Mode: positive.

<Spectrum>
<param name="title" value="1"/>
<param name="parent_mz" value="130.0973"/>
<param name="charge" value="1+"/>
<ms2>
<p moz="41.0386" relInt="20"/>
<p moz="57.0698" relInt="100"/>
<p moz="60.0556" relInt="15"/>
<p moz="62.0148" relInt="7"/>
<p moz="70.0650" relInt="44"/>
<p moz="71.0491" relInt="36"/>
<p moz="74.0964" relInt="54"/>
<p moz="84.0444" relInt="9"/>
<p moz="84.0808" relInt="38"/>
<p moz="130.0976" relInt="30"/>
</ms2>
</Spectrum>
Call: Ion formula C5H12N3O+; adduct and structure open. Possibly formed in the source. Confidence 0.98. It comes off at 13.2 min. CE 50.
Peak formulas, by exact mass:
41.0386 = C3H5+
57.0698 = C4H9+
70.0650 = C4H8N+
71.0491 = C4H7O+
74.0964 = C4H12N+
84.0444 = C4H6NO+
130.0976 = C5H12N3O+ precursor

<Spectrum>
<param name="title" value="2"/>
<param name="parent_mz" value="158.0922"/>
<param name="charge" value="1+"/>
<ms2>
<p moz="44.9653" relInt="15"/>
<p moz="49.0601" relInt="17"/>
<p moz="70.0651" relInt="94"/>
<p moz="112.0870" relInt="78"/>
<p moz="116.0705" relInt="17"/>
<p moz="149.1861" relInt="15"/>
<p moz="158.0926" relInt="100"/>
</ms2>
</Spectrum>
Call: Ion C6H12N3O2+, likely [M+H]+ of C6H11N3O2; structure open. Likely class: Carboxylic acids and derivatives. Confidence 0.94. It comes off at 13.1 min. CE 50.
Ranked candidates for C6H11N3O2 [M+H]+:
2-amino-5-(cyanoamino)pentanoic acid, N#CNCCCC(N)C(=O)O (0.30)
NC1=NCCCC(C(=O)O)N1 (0.23)
2-amino-2-(propyliminomethylimino)acetic acid, CCCN=CN=C(N)C(=O)O (0.04)
other (0.43)
Peak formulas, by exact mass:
70.0651 = C4H8N+
112.0870 = C5H10N3+
116.0705 = C5H10NO2+
158.0926 = C6H12N3O2+ precursor

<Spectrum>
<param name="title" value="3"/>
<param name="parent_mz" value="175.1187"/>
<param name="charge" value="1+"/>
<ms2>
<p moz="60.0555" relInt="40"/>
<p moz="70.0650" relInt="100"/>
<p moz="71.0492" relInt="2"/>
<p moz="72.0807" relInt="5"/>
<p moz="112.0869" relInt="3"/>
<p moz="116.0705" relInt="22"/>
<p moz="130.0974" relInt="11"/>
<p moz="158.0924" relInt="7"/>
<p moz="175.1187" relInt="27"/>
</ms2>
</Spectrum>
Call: Putatively Arginine (C6H14N4O2, [M+H]+): N=C(N)NCCCC(N)C(=O)O. Compound class: Organic acids and derivatives > Carboxylic acids and derivatives. It comes off at 13.1 min. CE 50.
Peak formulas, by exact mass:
70.0650 = C4H8N+
71.0492 = C4H7O+
72.0807 = C4H10N+
112.0869 = C5H10N3+
116.0705 = C5H10NO2+ (piece *CCCC(N)C(=O)O)
130.0974 = C5H12N3O+
158.0924 = C6H12N3O2+
175.1187 = C6H15N4O2+ precursor

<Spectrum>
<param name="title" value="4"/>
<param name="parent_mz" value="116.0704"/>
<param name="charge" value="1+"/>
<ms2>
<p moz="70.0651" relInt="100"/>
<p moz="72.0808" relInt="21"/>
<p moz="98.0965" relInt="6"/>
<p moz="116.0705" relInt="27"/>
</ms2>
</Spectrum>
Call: Ion formula C5H10NO2+; adduct and structure open. Likely class: Carboxylic acids and derivatives. Possibly formed in the source. Confidence 1.00. It comes off at 13.1 min. CE 50.
Peak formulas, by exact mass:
70.0651 = C4H8N+
72.0808 = C4H10N+
116.0705 = C5H10NO2+ precursor

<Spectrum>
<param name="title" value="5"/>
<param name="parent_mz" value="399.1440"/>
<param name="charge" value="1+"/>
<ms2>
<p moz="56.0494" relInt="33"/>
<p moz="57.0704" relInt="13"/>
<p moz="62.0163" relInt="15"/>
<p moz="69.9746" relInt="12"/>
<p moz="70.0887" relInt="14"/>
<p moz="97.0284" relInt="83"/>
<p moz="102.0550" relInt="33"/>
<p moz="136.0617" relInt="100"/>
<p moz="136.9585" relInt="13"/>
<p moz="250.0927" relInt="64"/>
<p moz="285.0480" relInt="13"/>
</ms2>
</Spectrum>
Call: [M+H]+ of S-adenosyl-L-methionine (C15H22N6O5S); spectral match. C[S+](CCC(N)C(=O)[O-])CC1OC(n2cnc3c(N)ncnc32)C(O)C1O. Compound class: Nucleosides, nucleotides, and analogues / 5-deoxyribonucleosides. It comes off at 13.0 min. CE 50.
Peak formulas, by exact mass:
56.0494 = C3H6N+
97.0284 = C5H5O2+
102.0550 = C4H8NO2+
136.0617 = C5H6N5+ protonated adenine
250.0927 = C10H12N5O3+ (piece *CC1OC(n2cnc3c(N)ncnc32)C(O)C1O)

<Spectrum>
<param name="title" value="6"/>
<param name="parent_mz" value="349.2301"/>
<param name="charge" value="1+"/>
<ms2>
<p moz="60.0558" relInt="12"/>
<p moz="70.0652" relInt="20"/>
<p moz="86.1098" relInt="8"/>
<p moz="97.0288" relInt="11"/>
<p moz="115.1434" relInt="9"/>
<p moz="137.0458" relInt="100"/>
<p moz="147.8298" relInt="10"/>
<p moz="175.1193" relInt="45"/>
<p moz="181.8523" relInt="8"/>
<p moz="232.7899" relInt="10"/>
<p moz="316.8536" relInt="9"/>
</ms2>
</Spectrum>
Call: Ion formula C12H29N8O4+; adduct and structure open. Likely class: Carboxylic acids and derivatives. Confidence 0.98. It comes off at 13.1 min. CE 50.
Ranked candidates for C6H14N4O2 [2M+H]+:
Arginine, NC(N)=NCCCC(N)C(=O)O (0.30)
other (0.70)
Peak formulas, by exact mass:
70.0652 = C4H8N+
97.0288 = C5H5O2+
137.0458 = C5H5N4O+
175.1193 = C6H15N4O2+

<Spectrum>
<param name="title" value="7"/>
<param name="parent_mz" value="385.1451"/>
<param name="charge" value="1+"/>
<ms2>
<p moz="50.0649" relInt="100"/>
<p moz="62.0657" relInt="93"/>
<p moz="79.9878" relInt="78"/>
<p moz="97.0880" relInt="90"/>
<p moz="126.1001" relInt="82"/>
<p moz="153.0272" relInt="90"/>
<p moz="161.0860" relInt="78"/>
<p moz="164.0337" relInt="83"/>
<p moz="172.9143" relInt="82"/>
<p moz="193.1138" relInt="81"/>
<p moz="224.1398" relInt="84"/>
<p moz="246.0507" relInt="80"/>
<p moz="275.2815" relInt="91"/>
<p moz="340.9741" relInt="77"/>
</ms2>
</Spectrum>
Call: Not annotated. It comes off at 13.8 min. CE 50.

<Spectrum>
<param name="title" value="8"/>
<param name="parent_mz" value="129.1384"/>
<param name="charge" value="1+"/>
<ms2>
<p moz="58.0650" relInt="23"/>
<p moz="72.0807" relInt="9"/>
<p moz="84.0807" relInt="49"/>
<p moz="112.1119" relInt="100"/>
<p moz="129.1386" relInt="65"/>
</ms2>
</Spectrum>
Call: Ion formula C7H17N2+; adduct and structure open. Likely class: Organonitrogen compounds. Possibly formed in the source. Confidence 1.00. It comes off at 13.7 min. CE 50.
Peak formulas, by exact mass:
58.0650 = C3H8N+
72.0807 = C4H10N+
84.0807 = C5H10N+
112.1119 = C7H14N+
129.1386 = C7H17N2+ precursor

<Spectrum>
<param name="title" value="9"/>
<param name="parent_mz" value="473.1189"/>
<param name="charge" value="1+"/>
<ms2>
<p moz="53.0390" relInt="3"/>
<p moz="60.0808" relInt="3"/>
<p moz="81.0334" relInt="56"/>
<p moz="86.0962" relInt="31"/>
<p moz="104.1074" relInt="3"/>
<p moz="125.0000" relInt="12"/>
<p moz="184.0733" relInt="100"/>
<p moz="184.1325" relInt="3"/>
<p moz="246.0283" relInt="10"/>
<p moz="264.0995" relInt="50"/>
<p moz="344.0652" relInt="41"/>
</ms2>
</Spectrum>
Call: Ion C14H27N4O10P2+, likely [M+H]+ of C14H26N4O10P2; structure open. Likely class: Organooxygen compounds. Confidence 0.78. It comes off at 13.0 min. CE 50.
Ranked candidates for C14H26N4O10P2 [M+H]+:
C[N+](C)(C)CCOP(=O)(O)OP(=O)([O-])OCC1OC(n2ccc(N)nc2=O)CC1O (0.31)
other (0.69)
Peak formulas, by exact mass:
81.0334 = C5H5O+
86.0962 = C5H12N+
125.0000 = C2H6O4P+
184.0733 = C5H15NO4P+
246.0283 = C5H14NO6P2+
264.0995 = C10H19NO5P+
344.0652 = C10H20NO8P2+

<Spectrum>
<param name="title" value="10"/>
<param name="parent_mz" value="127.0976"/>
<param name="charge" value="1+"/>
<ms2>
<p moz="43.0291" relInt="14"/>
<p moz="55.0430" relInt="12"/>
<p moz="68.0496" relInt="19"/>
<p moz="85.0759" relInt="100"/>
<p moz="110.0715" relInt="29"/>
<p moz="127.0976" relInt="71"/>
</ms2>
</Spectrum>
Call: Ion C5H11N4+, likely [M+H]+ of C5H10N4; structure open. Likely class: Organonitrogen compounds. Confidence 0.86. It comes off at 13.1 min. CE 50.
Ranked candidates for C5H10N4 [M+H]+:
2-(3-cyanopropyl)guanidine, N#CCCCN=C(N)N (0.49)
5,6-dihydro-1H-pyridazine-2-carboximidamide, N=C(N)N1C=CCCN1 (0.04)
other (0.47)
Peak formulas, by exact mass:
68.0496 = C4H6N+
85.0759 = C4H9N2+
110.0715 = C5H8N3+
127.0976 = C5H11N4+ precursor

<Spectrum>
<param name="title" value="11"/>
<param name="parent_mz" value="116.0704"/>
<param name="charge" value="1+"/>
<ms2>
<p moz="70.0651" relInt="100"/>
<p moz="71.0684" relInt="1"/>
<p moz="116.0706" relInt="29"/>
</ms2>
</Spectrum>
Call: Ion formula C5H10NO2+; adduct and structure open. Likely class: Carboxylic acids and derivatives. Possibly formed in the source. Confidence 1.00. It comes off at 13.8 min. CE 50.
Peak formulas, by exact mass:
70.0651 = C4H8N+
116.0706 = C5H10NO2+ precursor

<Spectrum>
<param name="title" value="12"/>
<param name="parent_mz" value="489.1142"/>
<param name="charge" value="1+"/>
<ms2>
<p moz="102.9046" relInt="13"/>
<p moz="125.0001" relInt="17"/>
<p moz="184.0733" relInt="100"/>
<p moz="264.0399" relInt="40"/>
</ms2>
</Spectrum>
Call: Ion formula C14H27N4O11P2+; adduct and structure open. Likely class: Pyrimidine nucleotides. Confidence 0.99. It comes off at 13.6 min. CE 50.
Peak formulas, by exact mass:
184.0733 = C5H15NO4P+

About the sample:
Sample origin: Homo sapiens (uninfected)
MS platform: Thermo Orbitrap Exploris 240
Sample metadata: treatment: vehicle (DMSO); time: 8 h; material: red blood cells; health: uninfected; chromatography: HILIC; Atlantis Premier BEH Z-HILIC (100 x 2.1mm, 1.7um)
Study: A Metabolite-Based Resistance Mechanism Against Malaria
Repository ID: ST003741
